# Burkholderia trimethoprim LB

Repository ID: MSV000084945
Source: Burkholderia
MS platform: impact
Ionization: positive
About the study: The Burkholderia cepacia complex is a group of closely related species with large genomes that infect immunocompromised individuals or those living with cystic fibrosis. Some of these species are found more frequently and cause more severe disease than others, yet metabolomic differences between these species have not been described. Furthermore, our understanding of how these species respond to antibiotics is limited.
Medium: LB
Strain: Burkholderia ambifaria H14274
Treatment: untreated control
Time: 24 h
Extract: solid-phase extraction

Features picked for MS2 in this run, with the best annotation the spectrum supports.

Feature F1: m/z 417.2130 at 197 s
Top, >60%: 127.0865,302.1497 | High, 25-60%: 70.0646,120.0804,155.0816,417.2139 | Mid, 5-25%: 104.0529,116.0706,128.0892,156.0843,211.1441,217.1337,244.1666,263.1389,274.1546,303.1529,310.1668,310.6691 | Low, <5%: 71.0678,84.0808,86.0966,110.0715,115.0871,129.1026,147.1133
Ion C21H29N4O5+, likely [M+H]+ of C21H28N4O5; structure open. Likely class: Polypeptides. (p = 0.99).
Chance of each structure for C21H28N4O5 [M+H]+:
NCC(=O)N1CCCC1C(=O)NC(Cc1ccccc1)C(=O)N1CCCC1C(=O)O (in silico), p=17%
other, p=83%
Peak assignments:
417.2139 precursor
310.1668 C16H24NO5+ (loss of C5H5N3)
302.1497 C16H20N3O3+ (loss of C5H9NO2)
274.1546 C15H20N3O2+ (loss of C6H9NO3)
263.1389 C14H19N2O3+ (loss of C7H10N2O2)
244.1666 C11H22N3O3+ (loss of C10H7NO2)
217.1337 C13H17N2O+
211.1441 C11H19N2O2+
155.0816 C7H11N2O2+
127.0865 C6H11N2O+
120.0804 C8H10N+
116.0706 C5H10NO2+
70.0646 C4H8N+

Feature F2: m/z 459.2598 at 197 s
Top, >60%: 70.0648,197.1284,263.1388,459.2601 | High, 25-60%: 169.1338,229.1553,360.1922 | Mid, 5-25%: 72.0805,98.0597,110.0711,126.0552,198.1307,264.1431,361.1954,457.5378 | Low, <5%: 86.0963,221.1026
Ion C24H35N4O5+, likely [M+H]+ of C24H34N4O5; structure open. Likely class: Polypeptides. (p = 0.99).
Chance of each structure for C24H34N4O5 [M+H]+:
CC(C)C(N)C(=O)N1CCCC1C(=O)N1CCCC1C(=O)NC(Cc1ccccc1)C(=O)O (in silico), p=22%
other, p=78%
Peak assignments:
459.2601 precursor
360.1922 C19H26N3O4+ (loss of C5H9NO)
263.1388 C14H19N2O3+ (loss of C10H16N2O2)
229.1553 C11H21N2O3+
197.1284 C10H17N2O2+
169.1338 C9H17N2O+
126.0552 C6H8NO2+
110.0711 C5H8N3+
98.0597 C5H8NO+
86.0963 C5H12N+
72.0805 C4H10N+
70.0648 C4H8N+

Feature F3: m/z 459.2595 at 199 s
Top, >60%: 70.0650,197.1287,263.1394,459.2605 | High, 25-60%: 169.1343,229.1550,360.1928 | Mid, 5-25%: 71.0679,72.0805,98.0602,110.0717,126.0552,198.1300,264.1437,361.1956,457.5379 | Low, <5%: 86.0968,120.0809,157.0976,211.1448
Ion C24H35N4O5+, likely [M+H]+ of C24H34N4O5; structure open. Likely class: Polypeptides. (p = 0.99).
Chance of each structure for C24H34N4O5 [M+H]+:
CC(C)C(N)C(=O)N1CCCC1C(=O)N1CCCC1C(=O)NC(Cc1ccccc1)C(=O)O (in silico), p=22%
other, p=78%
Peak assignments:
459.2605 precursor
360.1928 C19H26N3O4+ (loss of C5H9NO)
263.1394 C14H19N2O3+ (loss of C10H16N2O2)
229.1550 C11H21N2O3+
197.1287 C10H17N2O2+
169.1343 C9H17N2O+
157.0976 C7H13N2O2+
126.0552 C6H8NO2+
110.0717 C5H8N3+
98.0602 C5H8NO+
72.0805 C4H10N+
70.0650 C4H8N+

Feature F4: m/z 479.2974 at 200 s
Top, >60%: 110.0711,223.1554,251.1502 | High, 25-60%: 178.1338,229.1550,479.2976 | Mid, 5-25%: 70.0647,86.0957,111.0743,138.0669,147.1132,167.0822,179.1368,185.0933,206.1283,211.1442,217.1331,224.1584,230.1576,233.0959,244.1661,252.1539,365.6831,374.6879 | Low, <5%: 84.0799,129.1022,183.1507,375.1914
Ion C23H39N6O5+, likely [M+H]+ of C23H38N6O5; structure open. Likely class: Polypeptides. (p = 0.99).
Peak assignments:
479.2976 precursor
375.1914 C20H27N2O5+ (loss of C3H12N4)
251.1502 C12H19N4O2+
244.1661 C11H22N3O3+
233.0959 C17H13O+
229.1550 C11H21N2O3+
217.1331 C13H17N2O+
211.1442 C11H19N2O2+
206.1283 C11H16N3O+
185.0933 C8H13N2O3+
178.1338 C10H16N3+
167.0822 C8H11N2O2+
147.1132 C6H15N2O2+
138.0669 C6H8N3O+
129.1022 C6H13N2O+
110.0711 C5H8N3+
86.0957 C5H12N+
84.0799 C5H10N+
70.0647 C4H8N+

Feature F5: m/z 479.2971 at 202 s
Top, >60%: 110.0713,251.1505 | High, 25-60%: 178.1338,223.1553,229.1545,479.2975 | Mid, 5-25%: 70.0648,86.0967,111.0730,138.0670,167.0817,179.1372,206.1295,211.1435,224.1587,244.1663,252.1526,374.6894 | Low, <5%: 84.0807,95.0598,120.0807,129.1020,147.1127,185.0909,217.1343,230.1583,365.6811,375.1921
Ion C23H39N6O5+, likely [M+H]+ of C23H38N6O5; structure open. Likely class: Polypeptides. (p = 0.99).
Peak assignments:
479.2975 precursor
251.1505 C12H19N4O2+
244.1663 C11H22N3O3+
229.1545 C11H21N2O3+
217.1343 C13H17N2O+
211.1435 C11H19N2O2+
206.1295 C11H16N3O+
178.1338 C10H16N3+
167.0817 C8H11N2O2+
147.1127 C6H15N2O2+
138.0670 C6H8N3O+
120.0807 C8H10N+
110.0713 C5H8N3+
86.0967 C5H12N+
70.0648 C4H8N+

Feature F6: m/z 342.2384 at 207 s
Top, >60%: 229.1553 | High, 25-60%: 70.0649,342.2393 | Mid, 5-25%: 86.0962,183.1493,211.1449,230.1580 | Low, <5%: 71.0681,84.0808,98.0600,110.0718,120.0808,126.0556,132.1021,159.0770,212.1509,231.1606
Level 2: diprotin A | C17H31N3O4 | [M+H]+ | CCC(C)C(N)C(=O)N1CCCC1C(=O)NC(C(=O)O)C(C)CC No standard was run, so an isomer is possible. Class: Organic acids and derivatives / Carboxylic acids and derivatives.
Peak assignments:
342.2393 precursor
229.1553 C11H21N2O3+ (loss of C6H11NO)
211.1449 C11H19N2O2+ (loss of C6H13NO2)
132.1021 C6H14NO2+
126.0556 C6H8NO2+
98.0600 C5H8NO+
86.0962 C5H12N+
84.0808 C5H10N+
70.0649 C4H8N+

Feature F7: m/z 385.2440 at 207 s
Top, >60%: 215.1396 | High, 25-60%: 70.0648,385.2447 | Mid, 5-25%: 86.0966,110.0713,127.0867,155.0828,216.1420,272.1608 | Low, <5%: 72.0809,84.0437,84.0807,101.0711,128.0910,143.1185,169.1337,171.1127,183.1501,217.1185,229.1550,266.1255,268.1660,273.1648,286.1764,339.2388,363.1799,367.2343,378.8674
Ion C18H33N4O5+, likely [M+H]+ of C18H32N4O5; structure open. Likely class: Polypeptides. (p = 0.99).
Chance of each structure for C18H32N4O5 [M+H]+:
CC(C)CC(N)C(=O)NCC(=O)N1CCCC1C(=O)NC(C(=O)O)C(C)C (in silico), p=11%
CCC(C)C(N)C(=O)NCC(=O)N1CCCC1C(=O)NC(C(=O)O)C(C)C (in silico), p=9%
other, p=80%
Peak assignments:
385.2447 precursor
272.1608 C12H22N3O4+ (loss of C6H11NO)
229.1550 C11H21N2O3+ (loss of C7H12N2O2)
215.1396 C10H19N2O3+ (loss of C8H14N2O2)
155.0828 C7H11N2O2+
127.0867 C6H11N2O+
110.0713 C5H8N3+
86.0966 C5H12N+
70.0648 C4H8N+

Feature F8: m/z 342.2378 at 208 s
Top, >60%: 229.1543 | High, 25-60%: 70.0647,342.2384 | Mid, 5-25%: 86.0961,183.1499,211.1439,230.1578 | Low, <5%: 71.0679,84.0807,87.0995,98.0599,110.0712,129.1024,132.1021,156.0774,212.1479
Ion C17H32N3O4+, likely [M+H]+ of C17H31N3O4; structure open. (p = 0.77).
Chance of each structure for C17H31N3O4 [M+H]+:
diprotin A, CCC(C)C(N)C(=O)N1CCCC1C(=O)NC(C(=O)O)C(C)CC, p=19%
Leu-Pro-Ile, CCC(C)C(NC(=O)C1CCCN1C(=O)C(N)CC(C)C)C(=O)O, p=5%
Ile-Pro-Leu, CCC(C)C(N)C(=O)N1CCCC1C(=O)NC(CC(C)C)C(=O)O, p=4%
other, p=72%
Peak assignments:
342.2384 precursor
229.1543 C11H21N2O3+ (loss of C6H11NO)
211.1439 C11H19N2O2+ (loss of C6H13NO2)
86.0961 C5H12N+
70.0647 C4H8N+

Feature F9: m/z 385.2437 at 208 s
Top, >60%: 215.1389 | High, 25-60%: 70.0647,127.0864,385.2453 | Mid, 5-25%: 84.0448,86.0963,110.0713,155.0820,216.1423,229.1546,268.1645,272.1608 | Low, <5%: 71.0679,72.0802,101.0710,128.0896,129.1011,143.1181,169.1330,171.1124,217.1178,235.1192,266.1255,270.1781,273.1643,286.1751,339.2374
Ion C18H33N4O5+, likely [M+H]+ of C18H32N4O5; structure open. Likely class: Polypeptides. (p = 0.99).
Chance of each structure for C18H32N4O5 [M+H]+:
CC(C)CC(N)C(=O)NCC(=O)N1CCCC1C(=O)NC(C(=O)O)C(C)C (in silico), p=11%
CCC(C)C(N)C(=O)NCC(=O)N1CCCC1C(=O)NC(C(=O)O)C(C)C (in silico), p=9%
other, p=80%
Peak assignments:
385.2453 precursor
272.1608 C12H22N3O4+ (loss of C6H11NO)
268.1645 C13H22N3O3+ (loss of C5H11NO2)
229.1546 C11H21N2O3+ (loss of C7H12N2O2)
215.1389 C10H19N2O3+ (loss of C8H14N2O2)
155.0820 C7H11N2O2+
127.0864 C6H11N2O+
110.0713 C5H8N3+
101.0710 C4H9N2O+
86.0963 C5H12N+
84.0448 C4H6NO+
70.0647 C4H8N+

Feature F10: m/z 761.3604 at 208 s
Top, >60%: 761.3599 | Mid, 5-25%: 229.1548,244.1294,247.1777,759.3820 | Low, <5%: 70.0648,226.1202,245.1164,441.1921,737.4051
No annotation.

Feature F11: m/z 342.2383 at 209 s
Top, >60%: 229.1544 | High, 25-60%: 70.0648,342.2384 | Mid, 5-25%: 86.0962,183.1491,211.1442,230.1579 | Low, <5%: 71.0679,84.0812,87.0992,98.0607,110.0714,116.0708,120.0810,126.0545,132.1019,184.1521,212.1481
C17H31N3O4, seen as [M+H]+. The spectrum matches diprotin A, CCC(C)C(N)C(=O)N1CCCC1C(=O)NC(C(=O)O)C(C)CC (MSI level 2). A positional isomer or stereoisomer could give the same spectrum. (Organic acids and derivatives > Carboxylic acids and derivatives).
Peak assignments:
342.2384 precursor
229.1544 C11H21N2O3+ (loss of C6H11NO)
211.1442 C11H19N2O2+ (loss of C6H13NO2)
132.1019 C6H14NO2+
126.0545 C6H8NO2+
116.0708 C5H10NO2+
98.0607 C5H8NO+
86.0962 C5H12N+
84.0812 C5H10N+
70.0648 C4H8N+

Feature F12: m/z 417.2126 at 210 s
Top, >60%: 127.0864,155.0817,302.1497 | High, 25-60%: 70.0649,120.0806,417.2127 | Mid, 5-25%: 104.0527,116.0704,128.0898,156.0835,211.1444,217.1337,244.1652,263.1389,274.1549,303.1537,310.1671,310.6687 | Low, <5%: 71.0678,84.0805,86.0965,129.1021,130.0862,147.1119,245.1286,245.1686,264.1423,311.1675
Ion C21H29N4O5+, likely [M+H]+ of C21H28N4O5; structure open. Likely class: Polypeptides. (p = 0.99).
Chance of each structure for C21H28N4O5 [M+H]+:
NCC(=O)N1CCCC1C(=O)NC(Cc1ccccc1)C(=O)N1CCCC1C(=O)O (in silico), p=17%
other, p=83%
Peak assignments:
417.2127 precursor
310.1671 C16H24NO5+ (loss of C5H5N3)
302.1497 C16H20N3O3+ (loss of C5H9NO2)
274.1549 C15H20N3O2+ (loss of C6H9NO3)
263.1389 C14H19N2O3+ (loss of C7H10N2O2)
244.1652 C11H22N3O3+ (loss of C10H7NO2)
217.1337 C13H17N2O+
211.1444 C11H19N2O2+
155.0817 C7H11N2O2+
129.1021 C6H13N2O+
127.0864 C6H11N2O+
120.0806 C8H10N+
116.0704 C5H10NO2+
84.0805 C5H10N+
70.0649 C4H8N+
